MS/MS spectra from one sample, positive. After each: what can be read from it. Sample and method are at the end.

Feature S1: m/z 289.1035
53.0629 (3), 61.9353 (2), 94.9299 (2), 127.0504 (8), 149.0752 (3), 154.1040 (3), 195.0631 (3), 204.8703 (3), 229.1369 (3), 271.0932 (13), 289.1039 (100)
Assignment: The ion is C10H19KN4NaO2+. Another ion of the same compound would help confirm this. (p = 0.94). RT 3.1 min.
Annotated peaks: 289.1039 C10H19KN4NaO2+ (precursor) | 271.0932 C10H17KN4NaO+ | 195.0631 C4H13KN4NaO+ | 127.0504 C5H7N2O2+

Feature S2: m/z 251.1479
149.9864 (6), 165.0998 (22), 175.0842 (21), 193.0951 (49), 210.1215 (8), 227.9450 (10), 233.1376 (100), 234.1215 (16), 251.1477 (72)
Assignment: Likely formula C10H20N4O2 ([M+Na]+, ion C10H20N4NaO2+). (p = 0.93). RT 3.1 min.
Annotated peaks: 251.1477 C10H20N4NaO2+ (precursor) | 234.1215 C10H17N3NaO2+ | 233.1376 C10H18N4NaO+ | 210.1215 C8H17N3NaO2+ | 193.0951 C8H14N2NaO2+ | 175.0842 C8H12N2NaO+ | 165.0998 C7H14N2NaO+

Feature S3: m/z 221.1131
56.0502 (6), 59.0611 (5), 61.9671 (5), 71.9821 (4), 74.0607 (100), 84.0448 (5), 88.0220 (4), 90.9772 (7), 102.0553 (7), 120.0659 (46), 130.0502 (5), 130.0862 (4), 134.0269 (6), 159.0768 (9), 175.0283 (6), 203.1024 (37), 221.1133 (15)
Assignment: Likely formula C8H16N2O5 ([M+H]+, ion C8H17N2O5+). Likely class: Carboxylic acids and derivatives. (p = 0.96). RT 3.1 min.
Structure candidates for C8H16N2O5 [M+H]+, most likely first: threonyl-threonine, CC(O)C(N)C(=O)NC(C(=O)O)C(C)O, p=0.60 | CC(O)C(N)C(=O)OC(C)C(N)C(=O)O, p=0.03 | none of these, p=0.37
Annotated peaks: 221.1133 C8H17N2O5+ (precursor) | 203.1024 C8H15N2O4+ | 159.0768 C6H11N2O3+ | 130.0862 C6H12NO2+ | 130.0502 C5H8NO3+ | 120.0659 C4H10NO3+ | 102.0553 C4H8NO2+ | 84.0448 C4H6NO+ | 74.0607 C3H8NO+ | 59.0611 C2H7N2+ | 56.0502 C3H6N+

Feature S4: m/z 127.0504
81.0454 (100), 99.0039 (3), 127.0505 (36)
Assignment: The ion is C5H7N2O2+. (p = 1.00). RT 3.1 min.
Annotated peaks: 127.0505 C5H7N2O2+ (precursor) | 81.0454 C4H5N2+

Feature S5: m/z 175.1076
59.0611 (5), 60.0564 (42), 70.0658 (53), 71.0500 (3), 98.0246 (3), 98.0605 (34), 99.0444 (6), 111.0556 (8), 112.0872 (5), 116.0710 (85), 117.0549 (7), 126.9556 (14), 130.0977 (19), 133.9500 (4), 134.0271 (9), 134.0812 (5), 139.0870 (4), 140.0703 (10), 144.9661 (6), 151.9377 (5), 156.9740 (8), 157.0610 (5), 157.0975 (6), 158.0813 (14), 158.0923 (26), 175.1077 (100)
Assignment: Likely formula C7H14N2O3 ([M+H]+, ion C7H15N2O3+). (p = 0.95). RT 3.1 min.
Annotated peaks: 175.1077 C7H15N2O3+ (precursor) | 158.0813 C7H12NO3+ | 157.0975 C7H13N2O2+ | 140.0703 C7H10NO2+ | 139.0870 C7H11N2O+ | 134.0812 C5H12NO3+ | 117.0549 C5H9O3+ | 116.0710 C5H10NO2+ | 111.0556 C5H7N2O+ | 99.0444 C5H7O2+ | 98.0605 C5H8NO+ | 98.0246 C4H4NO2+ | 71.0500 C4H7O+ | 70.0658 C4H8N+ | 59.0611 C2H7N2+

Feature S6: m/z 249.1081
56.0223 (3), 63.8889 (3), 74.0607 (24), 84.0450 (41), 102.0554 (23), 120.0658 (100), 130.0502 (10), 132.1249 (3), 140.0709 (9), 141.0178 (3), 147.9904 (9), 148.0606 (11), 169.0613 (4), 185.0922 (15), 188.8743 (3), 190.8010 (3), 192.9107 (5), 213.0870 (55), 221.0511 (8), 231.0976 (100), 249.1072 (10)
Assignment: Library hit: Glu-Thr; C9H16N2O6; [M+H]+; CC(O)C(NC(=O)C(N)CCC(=O)O)C(=O)O. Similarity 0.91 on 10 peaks. RT 3.1 min.
Annotated peaks: 249.1072 C9H17N2O6+ (precursor) | 231.0976 C9H15N2O5+ | 213.0870 C9H13N2O4+ | 185.0922 C8H13N2O3+ | 169.0613 C7H9N2O3+ | 140.0709 C7H10NO2+ | 130.0502 C5H8NO3+ (*C(=O)C(N)CCC(=O)O) | 120.0658 C4H10NO3+ (*NC(C(=O)O)C(C)O) | 102.0554 C4H8NO2+ (*C(N)CCC(=O)O) | 84.0450 C4H6NO+ | 74.0607 C3H8NO+

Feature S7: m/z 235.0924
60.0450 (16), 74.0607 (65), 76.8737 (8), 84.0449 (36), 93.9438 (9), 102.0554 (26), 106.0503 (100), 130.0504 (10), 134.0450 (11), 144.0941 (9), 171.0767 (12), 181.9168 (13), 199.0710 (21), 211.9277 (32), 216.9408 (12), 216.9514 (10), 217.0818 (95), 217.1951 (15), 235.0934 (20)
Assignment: Likely formula C8H14N2O6 ([M+H]+, ion C8H15N2O6+). (p = 0.98). RT 3.1 min.
Structure candidates for C8H14N2O6 [M+H]+, most likely first: H-glu-ser-oh, NC(CCC(=O)O)C(=O)NC(CO)C(=O)O, p=0.28 | NC(CCC(=O)NC(CO)C(=O)O)C(=O)O, p=0.06 | none of these, p=0.66
Annotated peaks: 235.0934 C8H15N2O6+ (precursor) | 217.0818 C8H13N2O5+ | 199.0710 C8H11N2O4+ | 171.0767 C7H11N2O3+ | 134.0450 C4H8NO4+ | 130.0504 C5H8NO3+ | 106.0503 C3H8NO3+ | 102.0554 C4H8NO2+ | 84.0449 C4H6NO+ | 74.0607 C3H8NO+ | 60.0450 C2H6NO+

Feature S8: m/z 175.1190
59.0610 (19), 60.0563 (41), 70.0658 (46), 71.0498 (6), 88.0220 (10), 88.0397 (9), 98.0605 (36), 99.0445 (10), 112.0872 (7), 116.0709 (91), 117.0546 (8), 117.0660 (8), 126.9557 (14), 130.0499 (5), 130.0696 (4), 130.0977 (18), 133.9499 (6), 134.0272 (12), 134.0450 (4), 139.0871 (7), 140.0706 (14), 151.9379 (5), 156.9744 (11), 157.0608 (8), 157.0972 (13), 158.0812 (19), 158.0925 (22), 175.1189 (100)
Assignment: The ion is C6H15N4O2+. (p = 1.00). RT 3.1 min.
Annotated peaks: 175.1189 C6H15N4O2+ (precursor) | 158.0925 C6H12N3O2+ | 130.0977 C5H12N3O+ | 117.0660 C4H9N2O2+ | 116.0709 C5H10NO2+ | 112.0872 C5H10N3+ | 98.0605 C5H8NO+ | 88.0397 C3H6NO2+ | 71.0498 C4H7O+ | 70.0658 C4H8N+ | 59.0610 C2H7N2+

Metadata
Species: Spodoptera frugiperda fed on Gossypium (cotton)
Acquired on: Q Exactive
Preparation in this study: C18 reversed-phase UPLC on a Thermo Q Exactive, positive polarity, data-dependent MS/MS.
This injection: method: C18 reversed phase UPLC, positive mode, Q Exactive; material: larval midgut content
Data set: Massive Cotton pos gutcontent faeces
